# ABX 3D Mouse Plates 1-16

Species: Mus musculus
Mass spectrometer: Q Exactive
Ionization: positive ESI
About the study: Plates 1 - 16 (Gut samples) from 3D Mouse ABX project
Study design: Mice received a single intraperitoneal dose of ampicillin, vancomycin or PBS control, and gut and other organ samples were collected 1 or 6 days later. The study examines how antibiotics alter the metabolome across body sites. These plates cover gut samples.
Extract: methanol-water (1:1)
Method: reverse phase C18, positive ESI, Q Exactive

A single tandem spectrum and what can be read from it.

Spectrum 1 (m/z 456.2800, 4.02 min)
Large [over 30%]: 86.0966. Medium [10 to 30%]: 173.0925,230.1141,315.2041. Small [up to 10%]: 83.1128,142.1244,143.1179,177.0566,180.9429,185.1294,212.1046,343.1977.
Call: Likely formula C21H37N5O6 ([M+H]+, ion C21H38N5O6+). Class: Carboxylic acids and derivatives.
Peaks:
  86.0966 = C5H12N+
  143.1179 = C7H15N2O+
  173.0925 = C7H13N2O3+
  185.1294 = C9H17N2O2+
  230.1141 = C9H16N3O4+
  343.1977 = C15H27N4O5+ (C6H11NO lost)
